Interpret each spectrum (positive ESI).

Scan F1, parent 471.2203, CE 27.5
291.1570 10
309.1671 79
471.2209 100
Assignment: Ion C21H36NaO10+, likely [M+Na]+ of C21H36O10; structure open.
Chance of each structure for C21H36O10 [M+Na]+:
  25% Atractyloside A, CC(C)(OC1OC(CO)C(O)C(O)C1O)C1CCC(O)(CO)C2CC(=O)C(C)(O)C2C1
  75% other
Peak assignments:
  m/z 471.2209 precursor
  m/z 309.1671 C15H26NaO5+ (loss of C6H10O5)
  m/z 291.1570 C15H24NaO4+ (loss of C6H12O6)

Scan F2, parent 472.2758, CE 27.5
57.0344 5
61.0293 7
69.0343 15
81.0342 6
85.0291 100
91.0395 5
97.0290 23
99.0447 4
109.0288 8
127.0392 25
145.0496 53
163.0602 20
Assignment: Ion C20H42NO11+, likely [M+NH4]+ of C20H38O11; structure open.
Chance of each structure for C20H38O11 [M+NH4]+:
  18% CCCCCCCCOC1OC(CO)C(OC2OC(CO)C(O)C(O)C2O)C(O)C1O
  82% other
Peak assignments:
  m/z 163.0602 C6H11O5+
  m/z 145.0496 C6H9O4+
  m/z 127.0392 C6H7O3+
  m/z 109.0288 C6H5O2+
  m/z 99.0447 C5H7O2+
  m/z 97.0290 C5H5O2+
  m/z 91.0395 C3H7O3+
  m/z 85.0291 C4H5O2+
  m/z 81.0342 C5H5O+
  m/z 69.0343 C4H5O+
  m/z 61.0293 C2H5O2+
  m/z 57.0344 C3H5O+

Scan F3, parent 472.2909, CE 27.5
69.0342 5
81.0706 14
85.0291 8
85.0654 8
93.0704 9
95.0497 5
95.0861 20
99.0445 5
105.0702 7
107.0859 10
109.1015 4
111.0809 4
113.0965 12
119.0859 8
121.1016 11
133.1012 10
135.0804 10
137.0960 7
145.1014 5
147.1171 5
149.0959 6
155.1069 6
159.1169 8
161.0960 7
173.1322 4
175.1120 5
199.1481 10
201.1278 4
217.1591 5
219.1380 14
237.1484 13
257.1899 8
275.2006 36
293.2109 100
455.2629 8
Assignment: Ion C24H42NO8+, likely [M+NH4]+ of C24H38O8; structure open.
Peak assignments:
  m/z 455.2629 C24H39O8+ (loss of NH3)
  m/z 293.2109 C18H29O3+ (loss of C6H13NO5)
  m/z 275.2006 C18H27O2+ (loss of C6H15NO6)
  m/z 257.1899 C18H25O+
  m/z 237.1484 C14H21O3+
  m/z 219.1380 C14H19O2+
  m/z 217.1591 C15H21O+
  m/z 201.1278 C14H17O+
  m/z 199.1481 C15H19+
  m/z 175.1120 C12H15O+
  m/z 173.1322 C13H17+
  m/z 161.0960 C11H13O+
  m/z 159.1169 C12H15+
  m/z 155.1069 C9H15O2+
  m/z 149.0959 C10H13O+
  m/z 147.1171 C11H15+
  m/z 145.1014 C11H13+
  m/z 137.0960 C9H13O+
  m/z 135.0804 C9H11O+
  m/z 133.1012 C10H13+
  m/z 121.1016 C9H13+
  m/z 119.0859 C9H11+
  m/z 113.0965 C7H13O+
  m/z 111.0809 C7H11O+
  m/z 109.1015 C8H13+
  m/z 107.0859 C8H11+
  m/z 105.0702 C8H9+
  m/z 99.0445 C5H7O2+
  m/z 95.0861 C7H11+
  m/z 95.0497 C6H7O+
  m/z 93.0704 C7H9+
  m/z 85.0654 C5H9O+
  m/z 85.0291 C4H5O2+
  m/z 81.0706 C6H9+
  m/z 69.0342 C4H5O+

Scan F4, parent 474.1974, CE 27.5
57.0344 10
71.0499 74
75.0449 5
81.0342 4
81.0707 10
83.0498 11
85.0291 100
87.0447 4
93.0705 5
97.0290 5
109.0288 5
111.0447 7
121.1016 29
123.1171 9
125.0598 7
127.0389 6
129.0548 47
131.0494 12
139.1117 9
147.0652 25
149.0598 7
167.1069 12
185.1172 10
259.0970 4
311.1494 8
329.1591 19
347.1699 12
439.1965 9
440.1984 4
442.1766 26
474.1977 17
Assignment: Ion C21H32NO11+, likely [M+NH4]+ of C21H28O11; structure open.
Chance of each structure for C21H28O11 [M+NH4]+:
  44% CC1OC(OCC2OC(OC(=O)C=Cc3ccccc3)C(O)C(O)C2O)C(O)C(O)C1O
  56% other
Peak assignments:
  m/z 474.1977 precursor
  m/z 347.1699 C16H27O8+ (loss of C5H5NO3)
  m/z 329.1591 C16H25O7+ (loss of C5H7NO4)
  m/z 311.1494 C16H23O6+ (loss of C5H9NO5)
  m/z 259.0970 C15H15O4+
  m/z 185.1172 C10H17O3+
  m/z 167.1069 C10H15O2+
  m/z 149.0598 C9H9O2+
  m/z 147.0652 C6H11O4+
  m/z 139.1117 C9H15O+
  m/z 131.0494 C9H7O+
  m/z 129.0548 C6H9O3+
  m/z 127.0389 C6H7O3+
  m/z 125.0598 C7H9O2+
  m/z 123.1171 C9H15+
  m/z 121.1016 C9H13+
  m/z 111.0447 C6H7O2+
  m/z 109.0288 C6H5O2+
  m/z 97.0290 C5H5O2+
  m/z 93.0705 C7H9+
  m/z 87.0447 C4H7O2+
  m/z 85.0291 C4H5O2+
  m/z 83.0498 C5H7O+
  m/z 81.0707 C6H9+
  m/z 81.0342 C5H5O+
  m/z 75.0449 C3H7O2+
  m/z 71.0499 C4H7O+
  m/z 57.0344 C3H5O+

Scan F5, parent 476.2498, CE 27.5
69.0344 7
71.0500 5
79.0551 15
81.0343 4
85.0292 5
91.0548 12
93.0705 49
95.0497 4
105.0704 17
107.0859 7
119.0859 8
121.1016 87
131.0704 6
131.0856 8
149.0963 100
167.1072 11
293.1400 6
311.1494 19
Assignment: Ion C22H38NO10+, likely [M+NH4]+ of C22H34O10; structure open.
Peak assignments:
  m/z 311.1494 C16H23O6+ (loss of C6H15NO4)
  m/z 167.1072 C10H15O2+
  m/z 149.0963 C10H13O+
  m/z 131.0856 C10H11+
  m/z 131.0704 C6H11O3+
  m/z 121.1016 C9H13+
  m/z 119.0859 C9H11+
  m/z 107.0859 C8H11+
  m/z 105.0704 C8H9+
  m/z 95.0497 C6H7O+
  m/z 93.0705 C7H9+
  m/z 91.0548 C7H7+
  m/z 85.0292 C4H5O2+
  m/z 81.0343 C5H5O+
  m/z 79.0551 C6H7+
  m/z 71.0500 C4H7O+
  m/z 69.0344 C4H5O+

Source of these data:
Source given for the study: Bergenia purpurascens
Acquired on: Q Exactive
Project: Reference metabolome of Bergenia purpurascens, several tissues, redundant spectra removed
